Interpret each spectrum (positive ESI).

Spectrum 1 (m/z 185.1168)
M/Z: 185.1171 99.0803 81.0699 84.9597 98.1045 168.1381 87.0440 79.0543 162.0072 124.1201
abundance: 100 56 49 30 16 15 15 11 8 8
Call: Composition C10H17O3+; not identified further. Elutes at 2.7 min.
Assigned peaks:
  79.0543 C6H7+
  81.0699 C6H9+
  87.0440 C4H7O2+ loss of C6H10O
  99.0803 C6H11O+ loss of C4H6O2
  185.1171 C10H17O3+ precursor

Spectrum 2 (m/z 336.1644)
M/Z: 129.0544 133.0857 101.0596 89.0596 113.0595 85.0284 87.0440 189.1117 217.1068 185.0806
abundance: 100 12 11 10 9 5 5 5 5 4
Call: Likely formula C14H22O8 ([M+NH4]+, ion C14H26NO8+). Elutes at 2.8 min.
Ranked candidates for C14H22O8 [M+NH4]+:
  0.26 CC(=O)CC(=O)OCCOCCOCCOC(=O)CC(C)=O
  0.74 not listed
Assigned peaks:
  85.0284 C4H5O2+
  87.0440 C4H7O2+
  89.0596 C4H9O2+
  101.0596 C5H9O2+
  113.0595 C6H9O2+
  129.0544 C6H9O3+
  133.0857 C6H13O3+
  185.0806 C9H13O4+
  189.1117 C9H17O4+
  217.1068 C10H17O5+

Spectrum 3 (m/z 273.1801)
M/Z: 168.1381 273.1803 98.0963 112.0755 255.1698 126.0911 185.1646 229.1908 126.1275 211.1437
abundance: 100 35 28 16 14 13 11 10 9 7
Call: Composition C13H25N2O4+; not identified further. Elutes at 2.7 min.
Assigned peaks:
  98.0963 C6H12N+
  112.0755 C6H10NO+
  126.0911 C7H12NO+
  126.1275 C8H16N+
  168.1381 C10H18NO+
  185.1646 C10H21N2O+ loss of C3H4O3
  211.1437 C11H19N2O2+ loss of C2H6O2
  229.1908 C12H25N2O2+ loss of CO2
  255.1698 C13H23N2O3+ loss of H2O
  273.1803 C13H25N2O4+ precursor

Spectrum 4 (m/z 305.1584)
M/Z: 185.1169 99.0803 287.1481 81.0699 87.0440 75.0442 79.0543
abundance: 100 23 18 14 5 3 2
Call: Tentative composition C14H25O7+. Elutes at 2.7 min.
Ranked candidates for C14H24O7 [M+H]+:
  0.20 CCC1OC(OCCO)C(OC(C)=O)C(OC(C)=O)C1C
  0.80 not listed
Assigned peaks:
  81.0699 C6H9+
  87.0440 C4H7O2+
  99.0803 C6H11O+
  185.1169 C10H17O3+
  287.1481 C14H23O6+ loss of H2O

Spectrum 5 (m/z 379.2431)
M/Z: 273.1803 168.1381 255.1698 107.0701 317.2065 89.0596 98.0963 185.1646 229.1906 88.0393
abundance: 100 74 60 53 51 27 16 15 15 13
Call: Likely formula C17H34N2O7 ([M+H]+, ion C17H35N2O7+). Likely class: Carboxylic acids and derivatives. Elutes at 2.8 min.
Assigned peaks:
  88.0393 C3H6NO2+
  89.0596 C4H9O2+
  98.0963 C6H12N+
  107.0701 C4H11O3+
  168.1381 C10H18NO+
  185.1646 C10H21N2O+
  229.1906 C12H25N2O2+
  273.1803 C13H25N2O4+
  317.2065 C15H29N2O5+ loss of C2H6O2

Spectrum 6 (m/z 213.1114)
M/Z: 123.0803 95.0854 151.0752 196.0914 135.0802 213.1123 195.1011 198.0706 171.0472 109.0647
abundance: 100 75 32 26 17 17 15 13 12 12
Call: Composition C11H17O4+; not identified further. Elutes at 2.7 min.
Assigned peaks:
  95.0854 C7H11+
  109.0647 C7H9O+
  123.0803 C8H11O+ loss of C3H6O3
  135.0802 C9H11O+ loss of C2H6O3
  151.0752 C9H11O2+ loss of C2H6O2
  195.1011 C11H15O3+ loss of H2O
  213.1123 C11H17O4+ precursor

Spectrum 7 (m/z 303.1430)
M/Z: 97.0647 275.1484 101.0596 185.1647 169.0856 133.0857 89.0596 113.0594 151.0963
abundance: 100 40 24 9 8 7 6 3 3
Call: Tentative composition C14H23O7+. Elutes at 2.6 min.
Assigned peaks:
  89.0596 C4H9O2+
  97.0647 C6H9O+
  101.0596 C5H9O2+
  133.0857 C6H13O3+
  169.0856 C9H13O3+
  275.1484 C13H23O6+ loss of CO

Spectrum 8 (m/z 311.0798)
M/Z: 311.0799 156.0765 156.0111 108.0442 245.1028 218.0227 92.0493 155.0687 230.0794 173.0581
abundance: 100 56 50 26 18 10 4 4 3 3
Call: C12H14N4O4S, seen as [M+H]+. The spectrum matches Sulfadimethoxine, COc1nc(NS(=O)(=O)c2ccc(N)cc2)cc(OC)n1 (MSI level 2). Elutes at 2.9 min.
Assigned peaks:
  92.0493 C6H6N+ (piece *c1ccc(N)cc1)
  108.0442 C6H6NO+
  156.0111 C6H6NO2S+ (piece *S(=O)(=O)c1ccc(N)cc1)
  156.0765 C6H10N3O2+ (piece *Nc1cc(OC)nc(OC)n1)
  218.0227 C6H8N3O4S+ (piece *S(=O)(=O)Nc1cc(OC)nc(OC)n1)
  245.1028 C12H13N4O2+ loss of H2O2S
  311.0799 C12H15N4O4S+ precursor

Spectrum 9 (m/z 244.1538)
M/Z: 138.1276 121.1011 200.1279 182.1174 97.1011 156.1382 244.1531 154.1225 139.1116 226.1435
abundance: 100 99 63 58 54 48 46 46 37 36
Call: Composition C12H22NO4+; not identified further. Elutes at 2.6 min.
Assigned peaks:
  97.1011 C7H13+
  121.1011 C9H13+
  138.1276 C9H16N+
  139.1116 C9H15O+
  154.1225 C9H16NO+ loss of C3H6O3
  156.1382 C9H18NO+ loss of C3H4O3
  182.1174 C10H16NO2+ loss of C2H6O2
  200.1279 C10H18NO3+ loss of C2H4O
  226.1435 C12H20NO3+ loss of H2O
  244.1531 C12H22NO4+ precursor

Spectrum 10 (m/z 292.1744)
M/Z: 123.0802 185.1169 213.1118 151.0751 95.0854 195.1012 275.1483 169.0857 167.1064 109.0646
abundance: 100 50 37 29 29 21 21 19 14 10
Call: Likely formula C13H22O6 ([M+NH4]+, ion C13H26NO6+). Elutes at 2.7 min.
Assigned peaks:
  95.0854 C7H11+
  109.0646 C7H9O+
  123.0802 C8H11O+
  151.0751 C9H11O2+
  167.1064 C10H15O2+
  185.1169 C10H17O3+
  195.1012 C11H15O3+ loss of C2H11NO3
  213.1118 C11H17O4+ loss of C2H9NO2
  275.1483 C13H23O6+ loss of NH3

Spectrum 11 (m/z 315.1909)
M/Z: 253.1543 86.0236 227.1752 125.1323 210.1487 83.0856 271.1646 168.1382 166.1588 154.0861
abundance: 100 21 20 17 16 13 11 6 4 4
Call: Likely formula C15H26N2O5 ([M+H]+, ion C15H27N2O5+). Elutes at 2.6 min.
Assigned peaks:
  83.0856 C6H11+
  86.0236 C3H4NO2+
  125.1323 C9H17+
  168.1382 C10H18NO+
  210.1487 C12H20NO2+
  227.1752 C12H23N2O2+ loss of C3H4O3
  253.1543 C13H21N2O3+ loss of C2H6O2
  271.1646 C13H23N2O4+ loss of C2H4O

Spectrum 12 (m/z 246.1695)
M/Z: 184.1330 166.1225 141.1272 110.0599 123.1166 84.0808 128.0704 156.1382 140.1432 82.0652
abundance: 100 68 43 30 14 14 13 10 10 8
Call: Composition C12H24NO4+; not identified further. Elutes at 2.8 min.
Assigned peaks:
  82.0652 C5H8N+
  84.0808 C5H10N+
  110.0599 C6H8NO+
  123.1166 C9H15+
  128.0704 C6H10NO2+
  140.1432 C9H18N+
  141.1272 C9H17O+
  156.1382 C9H18NO+ loss of C3H6O3
  166.1225 C10H16NO+ loss of C2H8O3
  184.1330 C10H18NO2+ loss of C2H6O2

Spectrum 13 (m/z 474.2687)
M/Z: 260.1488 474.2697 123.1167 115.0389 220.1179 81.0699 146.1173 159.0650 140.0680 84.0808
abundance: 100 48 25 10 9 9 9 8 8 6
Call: Likely formula C23H39NO9 ([M+H]+, ion C23H40NO9+). Elutes at 2.7 min.
Ranked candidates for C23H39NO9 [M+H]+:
  0.22 COC(=O)CCC(=O)OCCOCCN1C(C)(C)CC(OC(=O)CCC(=O)OC)CC1(C)C (in silico)
  0.78 not listed
Assigned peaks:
  81.0699 C6H9+
  84.0808 C5H10N+
  115.0389 C5H7O3+
  123.1167 C9H15+
  146.1173 C7H16NO2+
  159.0650 C7H11O4+
  220.1179 C9H18NO5+
  260.1488 C12H22NO5+
  474.2697 C23H40NO9+ precursor

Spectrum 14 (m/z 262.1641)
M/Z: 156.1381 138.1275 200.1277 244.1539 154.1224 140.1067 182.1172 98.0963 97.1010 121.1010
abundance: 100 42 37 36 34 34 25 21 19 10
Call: Likely formula C12H23NO5 ([M+H]+, ion C12H24NO5+). Elutes at 2.6 min.
Assigned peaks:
  97.1010 C7H13+
  98.0963 C6H12N+
  121.1010 C9H13+
  138.1275 C9H16N+
  140.1067 C8H14NO+
  154.1224 C9H16NO+
  156.1381 C9H18NO+
  182.1172 C10H16NO2+ loss of C2H8O3
  200.1277 C10H18NO3+ loss of C2H6O2
  244.1539 C12H22NO4+ loss of H2O

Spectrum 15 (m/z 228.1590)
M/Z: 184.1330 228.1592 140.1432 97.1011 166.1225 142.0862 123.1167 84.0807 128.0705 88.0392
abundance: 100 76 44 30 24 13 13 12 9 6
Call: Composition C12H22NO3+; not identified further. Elutes at 2.8 min.
Assigned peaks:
  84.0807 C5H10N+
  88.0392 C3H6NO2+
  97.1011 C7H13+
  123.1167 C9H15+
  128.0705 C6H10NO2+
  140.1432 C9H18N+ loss of C3H4O3
  142.0862 C7H12NO2+ loss of C5H10O
  166.1225 C10H16NO+ loss of C2H6O2
  184.1330 C10H18NO2+ loss of C2H4O
  228.1592 C12H22NO3+ precursor

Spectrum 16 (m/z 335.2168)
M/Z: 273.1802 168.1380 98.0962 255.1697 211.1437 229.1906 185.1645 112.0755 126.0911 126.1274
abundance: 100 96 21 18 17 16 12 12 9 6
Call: Likely formula C15H30N2O6 ([M+H]+, ion C15H31N2O6+). Elutes at 2.7 min.
Ranked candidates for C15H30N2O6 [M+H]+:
  0.19 CC(CCNC(=O)OCCO)CC(C)(C)CNC(=O)OCCO
  0.11 CC(CNC(=O)OCCO)CC(C)(C)CCNC(=O)OCCO
  0.04 O=C(NCCCCCCCCCNC(=O)OCCO)OCCO (in silico)
  0.66 not listed
Assigned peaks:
  98.0962 C6H12N+
  112.0755 C6H10NO+
  126.0911 C7H12NO+
  126.1274 C8H16N+
  168.1380 C10H18NO+
  185.1645 C10H21N2O+
  229.1906 C12H25N2O2+
  255.1697 C13H23N2O3+ loss of C2H8O3
  273.1802 C13H25N2O4+ loss of C2H6O2

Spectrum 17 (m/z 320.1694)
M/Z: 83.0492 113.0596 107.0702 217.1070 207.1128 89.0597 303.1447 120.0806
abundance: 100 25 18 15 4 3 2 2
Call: Composition C14H26NO7+; not identified further. Elutes at 2.8 min.
Assigned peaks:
  83.0492 C5H7O+
  107.0702 C4H11O3+
  113.0596 C6H9O2+
  217.1070 C10H17O5+

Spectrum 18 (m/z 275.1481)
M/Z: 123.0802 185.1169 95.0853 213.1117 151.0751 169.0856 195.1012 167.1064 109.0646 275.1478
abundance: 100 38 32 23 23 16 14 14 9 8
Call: Composition C13H23O6+; not identified further. Elutes at 2.7 min.
Assigned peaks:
  95.0853 C7H11+
  109.0646 C7H9O+
  123.0802 C8H11O+
  151.0751 C9H11O2+
  167.1064 C10H15O2+
  169.0856 C9H13O3+
  185.1169 C10H17O3+ loss of C3H6O3
  195.1012 C11H15O3+ loss of C2H8O3
  213.1117 C11H17O4+ loss of C2H6O2
  275.1478 C13H23O6+ precursor

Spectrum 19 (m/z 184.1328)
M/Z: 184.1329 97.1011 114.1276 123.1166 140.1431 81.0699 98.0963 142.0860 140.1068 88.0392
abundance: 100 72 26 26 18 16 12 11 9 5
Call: Composition C10H18NO2+; not identified further. Elutes at 2.7 min.
Assigned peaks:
  81.0699 C6H9+
  88.0392 C3H6NO2+ loss of C7H12
  97.1011 C7H13+ loss of C3H5NO2
  98.0963 C6H12N+ loss of C4H6O2
  114.1276 C7H16N+ loss of C3H2O2
  123.1166 C9H15+ loss of CH3NO2
  140.1068 C8H14NO+ loss of C2H4O
  140.1431 C9H18N+ loss of CO2
  142.0860 C7H12NO2+ loss of C3H6
  184.1329 C10H18NO2+ precursor

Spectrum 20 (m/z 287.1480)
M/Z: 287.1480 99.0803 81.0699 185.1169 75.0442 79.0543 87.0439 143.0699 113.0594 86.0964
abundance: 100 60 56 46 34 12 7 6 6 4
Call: Tentative composition C14H23O6+. Elutes at 2.7 min.
Assigned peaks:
  75.0442 C3H7O2+
  79.0543 C6H7+
  81.0699 C6H9+
  87.0439 C4H7O2+
  99.0803 C6H11O+
  113.0594 C6H9O2+
  143.0699 C7H11O3+
  185.1169 C10H17O3+
  287.1480 C14H23O6+ precursor

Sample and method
Sample origin: Homo sapiens
Acquired on: Q Exactive
Preparation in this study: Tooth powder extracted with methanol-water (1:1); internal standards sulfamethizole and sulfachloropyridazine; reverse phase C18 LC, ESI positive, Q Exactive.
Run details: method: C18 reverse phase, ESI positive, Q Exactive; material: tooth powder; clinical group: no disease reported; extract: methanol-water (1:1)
Title: phase2 1000 teeth
